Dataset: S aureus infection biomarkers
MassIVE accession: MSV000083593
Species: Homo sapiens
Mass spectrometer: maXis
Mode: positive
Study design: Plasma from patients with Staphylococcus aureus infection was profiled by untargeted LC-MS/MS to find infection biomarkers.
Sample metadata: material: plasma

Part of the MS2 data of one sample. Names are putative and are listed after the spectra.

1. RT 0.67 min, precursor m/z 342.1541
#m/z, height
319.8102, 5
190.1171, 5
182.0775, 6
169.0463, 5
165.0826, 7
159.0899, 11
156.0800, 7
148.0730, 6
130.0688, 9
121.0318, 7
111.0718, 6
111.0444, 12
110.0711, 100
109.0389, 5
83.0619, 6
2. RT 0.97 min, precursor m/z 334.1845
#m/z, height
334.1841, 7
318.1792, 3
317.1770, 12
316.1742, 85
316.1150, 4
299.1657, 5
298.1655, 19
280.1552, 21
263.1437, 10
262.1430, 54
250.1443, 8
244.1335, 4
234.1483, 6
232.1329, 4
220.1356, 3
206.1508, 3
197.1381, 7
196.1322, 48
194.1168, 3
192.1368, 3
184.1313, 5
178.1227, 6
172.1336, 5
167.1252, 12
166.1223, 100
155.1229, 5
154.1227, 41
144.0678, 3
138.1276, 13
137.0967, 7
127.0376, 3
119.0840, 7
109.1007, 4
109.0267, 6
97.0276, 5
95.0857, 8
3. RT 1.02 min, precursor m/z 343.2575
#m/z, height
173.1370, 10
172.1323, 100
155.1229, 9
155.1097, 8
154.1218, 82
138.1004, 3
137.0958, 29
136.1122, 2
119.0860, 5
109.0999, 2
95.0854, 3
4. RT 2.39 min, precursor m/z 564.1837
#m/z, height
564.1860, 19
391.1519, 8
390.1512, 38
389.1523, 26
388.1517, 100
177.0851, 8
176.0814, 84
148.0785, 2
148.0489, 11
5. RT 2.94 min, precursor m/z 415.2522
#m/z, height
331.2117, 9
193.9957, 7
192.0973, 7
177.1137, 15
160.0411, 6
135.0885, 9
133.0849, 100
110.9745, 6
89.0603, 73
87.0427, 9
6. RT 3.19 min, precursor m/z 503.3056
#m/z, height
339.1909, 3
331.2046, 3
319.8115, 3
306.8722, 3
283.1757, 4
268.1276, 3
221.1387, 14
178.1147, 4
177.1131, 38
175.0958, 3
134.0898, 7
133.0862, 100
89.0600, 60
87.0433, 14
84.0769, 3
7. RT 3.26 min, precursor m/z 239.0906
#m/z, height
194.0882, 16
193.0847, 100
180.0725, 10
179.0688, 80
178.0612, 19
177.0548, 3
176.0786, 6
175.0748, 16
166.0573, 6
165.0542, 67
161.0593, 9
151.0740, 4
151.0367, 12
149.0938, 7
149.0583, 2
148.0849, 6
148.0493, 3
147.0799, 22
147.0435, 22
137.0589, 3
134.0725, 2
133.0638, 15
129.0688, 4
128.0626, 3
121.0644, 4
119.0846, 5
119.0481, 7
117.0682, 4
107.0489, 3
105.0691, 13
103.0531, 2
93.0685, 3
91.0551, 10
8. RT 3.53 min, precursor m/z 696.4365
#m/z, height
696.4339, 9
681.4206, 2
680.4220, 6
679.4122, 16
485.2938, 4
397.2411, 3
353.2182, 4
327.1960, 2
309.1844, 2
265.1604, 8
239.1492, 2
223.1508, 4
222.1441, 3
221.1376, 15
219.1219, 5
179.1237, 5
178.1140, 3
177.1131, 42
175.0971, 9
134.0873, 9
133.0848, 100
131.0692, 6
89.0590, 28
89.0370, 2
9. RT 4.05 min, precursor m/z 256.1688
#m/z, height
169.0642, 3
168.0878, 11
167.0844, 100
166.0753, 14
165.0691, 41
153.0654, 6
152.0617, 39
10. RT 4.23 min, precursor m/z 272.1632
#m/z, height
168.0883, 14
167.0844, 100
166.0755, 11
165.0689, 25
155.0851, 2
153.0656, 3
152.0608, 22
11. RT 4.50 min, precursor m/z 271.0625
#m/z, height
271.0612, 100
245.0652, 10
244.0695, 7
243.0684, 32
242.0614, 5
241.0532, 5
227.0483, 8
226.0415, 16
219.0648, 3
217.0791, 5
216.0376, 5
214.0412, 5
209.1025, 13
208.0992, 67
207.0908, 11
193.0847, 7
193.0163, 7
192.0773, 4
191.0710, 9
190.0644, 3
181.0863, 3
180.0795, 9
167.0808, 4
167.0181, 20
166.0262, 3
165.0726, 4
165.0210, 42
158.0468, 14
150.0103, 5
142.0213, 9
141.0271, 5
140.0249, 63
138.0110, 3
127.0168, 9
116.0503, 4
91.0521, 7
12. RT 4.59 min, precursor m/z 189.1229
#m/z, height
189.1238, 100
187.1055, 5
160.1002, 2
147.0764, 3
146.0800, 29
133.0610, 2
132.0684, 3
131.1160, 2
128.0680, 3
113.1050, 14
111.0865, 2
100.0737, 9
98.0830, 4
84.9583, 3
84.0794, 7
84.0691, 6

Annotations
1 (342.1541): The ion is C17H20N5O3+.
2 (334.1845): Likely formula C15H27NO7 ([M+H]+, ion C15H28NO7+).
3 (343.2575): The ion is C18H35N2O4+. Class: Carboxylic acids and derivatives.
4 (564.1837): Likely formula C25H30ClN5O8 ([M+H]+, ion C25H31ClN5O8+). Class: Diazinanes. (p = 0.98).
Possible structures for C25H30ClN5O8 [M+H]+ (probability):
  O=C(O)C1OC(Oc2ccc(N3CCN(CCCn4nc5ccccn5c4=O)CC3)cc2Cl)C(O)C(O)C1O (in silico) (21%)
  other (79%)
5 (415.2522): Nonaethylene glycol, OCCOCCOCCOCCOCCOCCOCCOCCOCCO; C18H38O10, [M+H]+. No standard was run. Class: Organooxygen compounds. (p = 0.90).
Possible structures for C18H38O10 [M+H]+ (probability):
  Nonaethylene glycol, OCCOCCOCCOCCOCCOCCOCCOCCOCCO (90%)
  other (10%)
6 (503.3056): undecaethylene glycol, C22H46O12, [M+H]+, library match (level 2). SMILES O(CCOCCOCCOCCOCCO)CCOCCOCCOCCOCCOCCO
7 (239.0906): Likely formula C12H14O5 ([M+H]+, ion C12H15O5+). (p = 0.97)
8 (696.4365): The ion is C30H66NO16+.
9 (256.1688): The ion is C17H22NO+. Class: Benzene and substituted derivatives.
10 (272.1632): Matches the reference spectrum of Diphenhydramine-N-oxide. Formula C17H21NO2, ion [M+H]+, structure c1(C(OCC[N+](C)(C)[O-])c2ccccc2)ccccc1.
11 (271.0625): Likely formula C15H11ClN2O ([M+H]+, ion C15H12ClN2O+). Class: Benzodiazepines.
Possible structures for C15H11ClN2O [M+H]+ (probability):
  Nordiazepam, OC1=Nc2ccc(Cl)cc2C(c2ccccc2)=NC1 (30%)
  7-chloro-5-phenyl-1H-1,4-benzodiazepin-3-ol, OC1=CNc2ccc(Cl)cc2C(c2ccccc2)=N1 (16%)
  6-chloro-3-phenyl-2H-quinoxaline-1-carbaldehyde, O=CN1CC(c2ccccc2)=Nc2cc(Cl)ccc21 (6%)
  8-chloro-5-phenyl-1,3-dihydro-1,4-benzodiazepin-2-one, O=C1CN=C(c2ccccc2)c2ccc(Cl)cc2N1 (6%)
  6-chloro-4-phenyl-1,2-dihydroquinazoline-2-carbaldehyde, O=CC1N=C(c2ccccc2)c2cc(Cl)ccc2N1 (5%)
  other (37%)
12 (189.1229): Likely formula C8H16N2O3 ([M+H]+, ion C8H17N2O3+). Class: Diazinanes.
Possible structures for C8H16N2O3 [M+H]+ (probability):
  2-(2-piperazin-1-ylethoxy)acetic acid, O=C(O)COCCN1CCNCC1 (48%)
  2-hydroxy-1-[4-(2-hydroxyethyl)piperazin-1-yl]ethanone, O=C(CO)N1CCN(CCO)CC1 (4%)
  other (48%)
